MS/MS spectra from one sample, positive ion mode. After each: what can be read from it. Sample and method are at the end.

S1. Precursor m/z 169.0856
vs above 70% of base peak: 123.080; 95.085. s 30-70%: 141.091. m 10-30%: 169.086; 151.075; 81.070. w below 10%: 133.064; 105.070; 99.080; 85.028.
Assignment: Ion formula C9H13O3+; adduct and structure open. Confidence 1.00. RT = 2.7 min.
Fragment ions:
  169.086 = C9H13O3+ precursor
  151.075 = C9H11O2+ (loss of H2O)
  141.091 = C8H13O2+ (loss of CO)
  133.064 = C9H9O+ (loss of 2 H2O)
  123.080 = C8H11O+ (loss of CH2O2)
  105.070 = C8H9+ (loss of CH2O2 + H2O)
  99.080 = C6H11O+ (loss of C3H2O2)
  95.085 = C7H11+ (loss of C2H2O3)
  85.028 = C4H5O2+ (loss of C5H8O)
  81.070 = C6H9+ (loss of C3H4O3)

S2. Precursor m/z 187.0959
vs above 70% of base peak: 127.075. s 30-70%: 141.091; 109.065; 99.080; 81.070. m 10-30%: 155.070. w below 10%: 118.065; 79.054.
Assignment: C9H15O4+; most likely C9H14O4 as [M+H]+. No structure assigned. Confidence 0.91. RT = 2.7 min.
Fragment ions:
  155.070 = C8H11O3+ (loss of CH4O)
  141.091 = C8H13O2+ (loss of CH2O2)
  127.075 = C7H11O2+ (loss of C2H4O2)
  109.065 = C7H9O+ (loss of C2H6O3)
  99.080 = C6H11O+ (loss of C3H4O3)
  81.070 = C6H9+
  79.054 = C6H7+

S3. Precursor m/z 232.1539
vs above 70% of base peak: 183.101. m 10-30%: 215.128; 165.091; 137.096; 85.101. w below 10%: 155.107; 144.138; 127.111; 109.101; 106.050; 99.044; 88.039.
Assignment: Ion formula C11H22NO4+; adduct and structure open. Confidence 1.00. RT = 3.1 min.
Fragment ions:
  215.128 = C11H19O4+ (loss of NH3)
  183.101 = C10H15O3+ (loss of CH7NO)
  165.091 = C10H13O2+ (loss of CH9NO2)
  155.107 = C9H15O2+ (loss of C2H7NO2)
  137.096 = C9H13O+ (loss of C2H9NO3)
  127.111 = C8H15O+
  109.101 = C8H13+
  99.044 = C5H7O2+
  85.101 = C6H13+

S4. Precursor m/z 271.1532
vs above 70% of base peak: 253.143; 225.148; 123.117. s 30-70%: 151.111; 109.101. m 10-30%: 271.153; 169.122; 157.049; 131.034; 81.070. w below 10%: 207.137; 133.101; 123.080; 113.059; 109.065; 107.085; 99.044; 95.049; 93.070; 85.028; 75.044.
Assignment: Ion formula C14H23O5+; adduct and structure open. Confidence 0.99. RT = 3.1 min.
Fragment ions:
  271.153 = C14H23O5+ precursor
  253.143 = C14H21O4+ (loss of H2O)
  225.148 = C13H21O3+ (loss of CH2O2)
  207.137 = C13H19O2+ (loss of CH2O2 + H2O)
  169.122 = C10H17O2+
  157.049 = C7H9O4+
  151.111 = C10H15O+
  133.101 = C10H13+
  131.034 = C5H7O4+
  123.117 = C9H15+
  123.080 = C8H11O+
  113.059 = C6H9O2+
  109.101 = C8H13+
  109.065 = C7H9O+
  107.085 = C8H11+
  99.044 = C5H7O2+
  95.049 = C6H7O+
  93.070 = C7H9+
  85.028 = C4H5O2+
  81.070 = C6H9+
  75.044 = C3H7O2+

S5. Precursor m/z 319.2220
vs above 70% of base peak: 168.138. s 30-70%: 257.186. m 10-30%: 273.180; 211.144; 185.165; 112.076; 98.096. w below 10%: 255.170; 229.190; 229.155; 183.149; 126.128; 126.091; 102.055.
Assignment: C15H31N2O5+; most likely C15H30N2O5 as [M+H]+. No structure assigned. Confidence 0.95. RT = 3.3 min.
Fragment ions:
  273.180 = C13H25N2O4+ (loss of C2H6O)
  257.186 = C13H25N2O3+ (loss of C2H6O2)
  255.170 = C13H23N2O3+ (loss of C2H8O2)
  229.190 = C12H25N2O2+ (loss of C3H6O3)
  229.155 = C11H21N2O3+ (loss of C4H10O2)
  185.165 = C10H21N2O+
  183.149 = C10H19N2O+
  168.138 = C10H18NO+
  126.128 = C8H16N+
  126.091 = C7H12NO+
  112.076 = C6H10NO+
  102.055 = C4H8NO2+
  98.096 = C6H12N+

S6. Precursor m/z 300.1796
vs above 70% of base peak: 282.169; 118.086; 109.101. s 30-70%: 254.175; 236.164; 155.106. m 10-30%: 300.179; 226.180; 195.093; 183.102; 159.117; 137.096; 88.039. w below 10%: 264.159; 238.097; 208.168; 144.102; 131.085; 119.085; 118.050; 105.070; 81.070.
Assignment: Ion formula C15H26NO5+; adduct and structure open. Likely class: Carboxylic acids and derivatives. Confidence 1.00. RT = 2.8 min.
Fragment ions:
  300.179 = C15H26NO5+ precursor
  282.169 = C15H24NO4+ (loss of H2O)
  264.159 = C15H22NO3+ (loss of 2 H2O)
  254.175 = C14H24NO3+ (loss of CH2O2)
  236.164 = C14H22NO2+ (loss of CH2O2 + H2O)
  226.180 = C13H24NO2+ (loss of C2H2O3)
  208.168 = C13H22NO+ (loss of C2H4O4)
  183.102 = C10H15O3+
  159.117 = C12H15+
  155.106 = C9H15O2+
  144.102 = C7H14NO2+
  137.096 = C9H13O+
  131.085 = C10H11+
  119.085 = C9H11+
  118.086 = C5H12NO2+
  118.050 = C4H8NO3+
  109.101 = C8H13+
  105.070 = C8H9+
  88.039 = C3H6NO2+
  81.070 = C6H9+

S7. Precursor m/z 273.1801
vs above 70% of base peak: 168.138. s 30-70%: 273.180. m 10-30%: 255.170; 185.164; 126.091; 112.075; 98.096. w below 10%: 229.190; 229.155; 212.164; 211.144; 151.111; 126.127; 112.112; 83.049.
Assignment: Ion formula C13H25N2O4+; adduct and structure open. Confidence 1.00. RT = 3.3 min.
Fragment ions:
  273.180 = C13H25N2O4+ precursor
  255.170 = C13H23N2O3+ (loss of H2O)
  229.190 = C12H25N2O2+ (loss of CO2)
  229.155 = C11H21N2O3+ (loss of C2H4O)
  212.164 = C12H22NO2+ (loss of CH3NO2)
  211.144 = C11H19N2O2+ (loss of C2H6O2)
  185.164 = C10H21N2O+ (loss of C3H4O3)
  168.138 = C10H18NO+
  151.111 = C10H15O+
  126.127 = C8H16N+
  126.091 = C7H12NO+
  112.112 = C7H14N+
  112.075 = C6H10NO+
  98.096 = C6H12N+
  83.049 = C5H7O+

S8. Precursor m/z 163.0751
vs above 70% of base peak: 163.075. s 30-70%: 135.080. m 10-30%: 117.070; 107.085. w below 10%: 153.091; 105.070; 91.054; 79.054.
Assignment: Ion formula C10H11O2+; adduct and structure open. Confidence 1.00. RT = 3.6 min.
Fragment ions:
  163.075 = C10H11O2+ precursor
  135.080 = C9H11O+ (loss of CO)
  117.070 = C9H9+ (loss of CH2O2)
  107.085 = C8H11+ (loss of C2O2)
  105.070 = C8H9+ (loss of C2H2O2)
  91.054 = C7H7+ (loss of C3H4O2)
  79.054 = C6H7+ (loss of C4H4O2)

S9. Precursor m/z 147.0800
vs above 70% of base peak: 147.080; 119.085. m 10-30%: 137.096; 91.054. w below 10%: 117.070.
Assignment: Ion formula C10H11O+; adduct and structure open. Confidence 1.00. RT = 2.9 min.
Fragment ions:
  147.080 = C10H11O+ precursor
  119.085 = C9H11+ (loss of CO)
  117.070 = C9H9+ (loss of CH2O)
  91.054 = C7H7+ (loss of C3H4O)

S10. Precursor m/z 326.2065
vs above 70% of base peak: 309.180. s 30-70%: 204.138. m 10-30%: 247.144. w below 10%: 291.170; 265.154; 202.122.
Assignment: C16H28N3O4+; most likely C16H24N2O4 as [M+NH4]+. No structure assigned. Confidence 0.81. RT = 3.6 min.
Fragment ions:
  309.180 = C16H25N2O4+ (loss of NH3)
  291.170 = C16H23N2O3+ (loss of H2O + NH3)
  265.154 = C14H21N2O3+ (loss of C2H7NO)
  247.144 = C14H19N2O2+ (loss of C2H9NO2)
  204.138 = C13H18NO+
  202.122 = C13H16NO+

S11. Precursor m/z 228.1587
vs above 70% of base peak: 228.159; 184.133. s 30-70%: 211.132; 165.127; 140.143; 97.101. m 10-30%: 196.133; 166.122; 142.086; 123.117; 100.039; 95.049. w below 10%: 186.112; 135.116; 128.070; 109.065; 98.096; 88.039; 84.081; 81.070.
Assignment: Ion formula C12H22NO3+; adduct and structure open. Confidence 1.00. RT = 3.0 min.
Fragment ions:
  228.159 = C12H22NO3+ precursor
  211.132 = C12H19O3+ (loss of NH3)
  196.133 = C11H18NO2+ (loss of CH4O)
  186.112 = C9H16NO3+ (loss of C3H6)
  184.133 = C10H18NO2+ (loss of C2H4O)
  166.122 = C10H16NO+ (loss of C2H6O2)
  165.127 = C11H17O+ (loss of CH5NO2)
  142.086 = C7H12NO2+ (loss of C5H10O)
  140.143 = C9H18N+ (loss of C3H4O3)
  135.116 = C10H15+ (loss of C2H7NO3)
  128.070 = C6H10NO2+
  123.117 = C9H15+
  109.065 = C7H9O+
  100.039 = C4H6NO2+
  98.096 = C6H12N+
  97.101 = C7H13+
  95.049 = C6H7O+
  88.039 = C3H6NO2+
  84.081 = C5H10N+
  81.070 = C6H9+

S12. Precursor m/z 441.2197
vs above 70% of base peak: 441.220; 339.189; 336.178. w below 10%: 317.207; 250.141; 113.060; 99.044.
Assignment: C19H34N2NaO8+; most likely C19H34N2O8 as [M+Na]+. No structure assigned. Confidence 0.96. RT = 3.4 min.
Fragment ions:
  441.220 = C19H34N2NaO8+ precursor
  339.189 = C15H28N2NaO5+
  336.178 = C16H27NNaO5+
  250.141 = C12H21NNaO3+
  113.060 = C6H9O2+
  99.044 = C5H7O2+

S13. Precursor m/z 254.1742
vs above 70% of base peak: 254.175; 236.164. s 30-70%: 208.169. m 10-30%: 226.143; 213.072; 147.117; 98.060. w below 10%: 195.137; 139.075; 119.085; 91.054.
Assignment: C14H24NO3+; most likely C14H23NO3 as [M+H]+. No structure assigned. Confidence 0.74. RT = 2.9 min.
Fragment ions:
  254.175 = C14H24NO3+ precursor
  236.164 = C14H22NO2+ (loss of H2O)
  226.143 = C12H20NO3+ (loss of C2H4)
  208.169 = C13H22NO+ (loss of CH2O2)
  195.137 = C12H19O2+ (loss of C2H5NO)
  147.117 = C11H15+
  139.075 = C8H11O2+
  119.085 = C9H11+
  98.060 = C5H8NO+
  91.054 = C7H7+
Ranked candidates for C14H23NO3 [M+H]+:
  CC(C)C1CC(C2CC(C(C)C)C(=O)O2)NC1=O 8%
  Myxofacycline B, CCCCCCCc1cc(CCCC(=O)O)no1 4%
  something else 88%

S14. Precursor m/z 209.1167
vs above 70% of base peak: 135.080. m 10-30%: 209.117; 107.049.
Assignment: Ion formula C12H17O3+; adduct and structure open. Confidence 0.99. RT = 3.1 min.
Fragment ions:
  209.117 = C12H17O3+ precursor
  135.080 = C9H11O+ (loss of C3H6O2)
  107.049 = C7H7O+

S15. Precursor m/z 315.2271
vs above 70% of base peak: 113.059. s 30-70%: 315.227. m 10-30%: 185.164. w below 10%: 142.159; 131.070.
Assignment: C16H31N2O4+; most likely C16H30N2O4 as [M+H]+. No structure assigned. Confidence 0.95. RT = 2.8 min.
Fragment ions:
  315.227 = C16H31N2O4+ precursor
  185.164 = C10H21N2O+
  142.159 = C9H20N+
  131.070 = C6H11O3+
  113.059 = C6H9O2+

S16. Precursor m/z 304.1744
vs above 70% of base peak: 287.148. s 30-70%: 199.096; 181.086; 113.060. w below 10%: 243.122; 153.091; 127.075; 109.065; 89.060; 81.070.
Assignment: Tentative composition C14H26NO6+. Confidence 0.62. RT = 3.3 min.
Fragment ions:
  287.148 = C14H23O6+ (loss of NH3)
  243.122 = C12H19O5+ (loss of C2H7NO)
  199.096 = C10H15O4+
  153.091 = C9H13O2+
  127.075 = C7H11O2+
  113.060 = C6H9O2+
  109.065 = C7H9O+
  89.060 = C4H9O2+
  81.070 = C6H9+

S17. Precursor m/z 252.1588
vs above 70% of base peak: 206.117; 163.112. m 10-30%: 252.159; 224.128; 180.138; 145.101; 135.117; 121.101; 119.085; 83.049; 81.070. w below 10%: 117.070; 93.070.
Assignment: Ion formula C14H22NO3+; adduct and structure open. Confidence 0.99. RT = 3.3 min.
Fragment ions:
  252.159 = C14H22NO3+ precursor
  224.128 = C12H18NO3+ (loss of C2H4)
  206.117 = C12H16NO2+ (loss of C2H6O)
  180.138 = C11H18NO+ (loss of C3H4O2)
  163.112 = C11H15O+ (loss of C3H7NO2)
  145.101 = C11H13+
  135.117 = C10H15+
  121.101 = C9H13+
  119.085 = C9H11+
  117.070 = C9H9+
  93.070 = C7H9+
  83.049 = C5H7O+
  81.070 = C6H9+

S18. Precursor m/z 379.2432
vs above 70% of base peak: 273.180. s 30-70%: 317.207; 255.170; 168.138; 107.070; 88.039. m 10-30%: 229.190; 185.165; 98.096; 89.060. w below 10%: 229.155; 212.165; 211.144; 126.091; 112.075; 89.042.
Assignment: C17H35N2O7+; most likely C17H34N2O7 as [M+H]+. No structure assigned. Likely class: Carboxylic acids and derivatives. Confidence 0.95. RT = 2.8 min.
Fragment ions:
  317.207 = C15H29N2O5+ (loss of C2H6O2)
  273.180 = C13H25N2O4+
  229.190 = C12H25N2O2+
  229.155 = C11H21N2O3+
  212.165 = C12H22NO2+
  185.165 = C10H21N2O+
  168.138 = C10H18NO+
  126.091 = C7H12NO+
  112.075 = C6H10NO+
  107.070 = C4H11O3+
  98.096 = C6H12N+
  89.060 = C4H9O2+
  88.039 = C3H6NO2+

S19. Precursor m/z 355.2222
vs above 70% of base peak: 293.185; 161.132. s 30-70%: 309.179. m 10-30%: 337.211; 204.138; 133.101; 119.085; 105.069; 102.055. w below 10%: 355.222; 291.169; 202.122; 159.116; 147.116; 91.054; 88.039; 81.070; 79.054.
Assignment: Ion formula C18H31N2O5+; adduct and structure open. Confidence 0.93. RT = 3.4 min.
Fragment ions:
  355.222 = C18H31N2O5+ precursor
  337.211 = C18H29N2O4+ (loss of H2O)
  309.179 = C16H25N2O4+ (loss of C2H6O)
  293.185 = C16H25N2O3+ (loss of C2H6O2)
  291.169 = C16H23N2O3+ (loss of C2H8O2)
  204.138 = C13H18NO+
  161.132 = C12H17+
  159.116 = C12H15+
  147.116 = C11H15+
  133.101 = C10H13+
  119.085 = C9H11+
  105.069 = C8H9+
  102.055 = C4H8NO2+
  91.054 = C7H7+
  88.039 = C3H6NO2+
  81.070 = C6H9+
  79.054 = C6H7+

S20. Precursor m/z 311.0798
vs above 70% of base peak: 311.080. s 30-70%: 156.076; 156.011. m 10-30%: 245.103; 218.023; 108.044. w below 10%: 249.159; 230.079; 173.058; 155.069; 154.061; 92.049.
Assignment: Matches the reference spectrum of Sulfadimethoxine. Formula C12H14N4O4S, ion [M+H]+, structure N(c1cc(OC)nc(OC)n1)S(=O)(=O)c1ccc(N)cc1. Compound class: Benzenoids / Benzene and substituted derivatives. RT = 2.9 min.
Fragment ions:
  311.080 = C12H15N4O4S+ precursor
  245.103 = C12H13N4O2+ (loss of H2O2S)
  218.023 = C6H8N3O4S+ from *S(=O)(=O)Nc1cc(OC)nc(OC)n1
  156.076 = C6H10N3O2+ from *Nc1cc(OC)nc(OC)n1
  156.011 = C6H6NO2S+ from *S(=O)(=O)c1ccc(N)cc1
  154.061 = C6H8N3O2+ from *Nc1cc(OC)nc(OC)n1
  108.044 = C6H6NO+
  92.049 = C6H6N+ from *c1ccc(N)cc1

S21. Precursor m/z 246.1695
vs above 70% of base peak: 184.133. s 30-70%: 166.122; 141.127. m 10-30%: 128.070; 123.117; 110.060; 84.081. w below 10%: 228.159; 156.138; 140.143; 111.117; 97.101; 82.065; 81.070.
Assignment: Ion formula C12H24NO4+; adduct and structure open. Confidence 1.00. RT = 2.8 min.
Fragment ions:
  228.159 = C12H22NO3+ (loss of H2O)
  184.133 = C10H18NO2+ (loss of C2H6O2)
  166.122 = C10H16NO+ (loss of C2H8O3)
  156.138 = C9H18NO+ (loss of C3H6O3)
  141.127 = C9H17O+
  140.143 = C9H18N+
  128.070 = C6H10NO2+
  123.117 = C9H15+
  111.117 = C8H15+
  110.060 = C6H8NO+
  97.101 = C7H13+
  84.081 = C5H10N+
  82.065 = C5H8N+
  81.070 = C6H9+

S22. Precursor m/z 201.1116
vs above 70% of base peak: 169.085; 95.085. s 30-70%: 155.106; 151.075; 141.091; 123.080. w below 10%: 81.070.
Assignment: C10H17O4+; most likely C10H16O4 as [M+H]+. No structure assigned. Confidence 0.85. RT = 2.7 min.
Fragment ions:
  169.085 = C9H13O3+ (loss of CH4O)
  155.106 = C9H15O2+ (loss of CH2O2)
  151.075 = C9H11O2+ (loss of CH6O2)
  141.091 = C8H13O2+ (loss of C2H4O2)
  123.080 = C8H11O+ (loss of C2H6O3)
  95.085 = C7H11+
  81.070 = C6H9+

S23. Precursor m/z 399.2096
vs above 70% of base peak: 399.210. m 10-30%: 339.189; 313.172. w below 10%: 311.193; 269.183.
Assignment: C17H32N2NaO7+; most likely C17H32N2O7 as [M+Na]+. No structure assigned. Likely class: Carboxylic acids and derivatives. Confidence 0.93. RT = 3.2 min.
Fragment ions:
  399.210 = C17H32N2NaO7+ precursor
  339.189 = C15H28N2NaO5+ (loss of C2H4O2)
  313.172 = C13H26N2NaO5+ (loss of C4H6O2)
  311.193 = C14H28N2NaO4+ (loss of C3H4O3)
  269.183 = C12H26N2NaO3+

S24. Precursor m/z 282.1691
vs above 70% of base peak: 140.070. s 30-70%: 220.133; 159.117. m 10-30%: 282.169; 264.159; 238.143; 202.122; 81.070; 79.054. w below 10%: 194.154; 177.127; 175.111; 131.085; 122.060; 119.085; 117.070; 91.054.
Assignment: Ion formula C15H24NO4+; adduct and structure open. Confidence 1.00. RT = 3.1 min.
Fragment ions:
  282.169 = C15H24NO4+ precursor
  264.159 = C15H22NO3+ (loss of H2O)
  238.143 = C13H20NO3+ (loss of C2H4O)
  220.133 = C13H18NO2+ (loss of C2H6O2)
  202.122 = C13H16NO+ (loss of C2H8O3)
  194.154 = C12H20NO+ (loss of C3H4O3)
  177.127 = C12H17O+
  175.111 = C12H15O+
  159.117 = C12H15+
  140.070 = C7H10NO2+
  131.085 = C10H11+
  122.060 = C7H8NO+
  119.085 = C9H11+
  117.070 = C9H9+
  91.054 = C7H7+
  81.070 = C6H9+
  79.054 = C6H7+

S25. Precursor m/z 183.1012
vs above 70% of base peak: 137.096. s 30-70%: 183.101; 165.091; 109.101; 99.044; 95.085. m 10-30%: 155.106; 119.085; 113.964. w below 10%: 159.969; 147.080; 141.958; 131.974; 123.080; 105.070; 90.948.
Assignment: Ion formula C10H15O3+; adduct and structure open. Confidence 1.00. RT = 3.1 min.
Fragment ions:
  183.101 = C10H15O3+ precursor
  165.091 = C10H13O2+ (loss of H2O)
  155.106 = C9H15O2+ (loss of CO)
  147.080 = C10H11O+ (loss of 2 H2O)
  137.096 = C9H13O+ (loss of CH2O2)
  123.080 = C8H11O+ (loss of C2H4O2)
  119.085 = C9H11+ (loss of CH2O2 + H2O)
  109.101 = C8H13+ (loss of C2H2O3)
  105.070 = C8H9+ (loss of C2H6O3)
  99.044 = C5H7O2+ (loss of C5H8O)
  95.085 = C7H11+ (loss of C3H4O3)

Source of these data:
Source: Homo sapiens
Mass spectrometer: Q Exactive
Preparation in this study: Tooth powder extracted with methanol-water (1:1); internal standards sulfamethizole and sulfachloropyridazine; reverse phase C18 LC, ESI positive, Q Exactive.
Sample: material: tooth powder; extract: methanol-water (1:1); clinical group: no disease reported; method: C18 reverse phase, ESI positive, Q Exactive
Dataset: phase2 1000 teeth
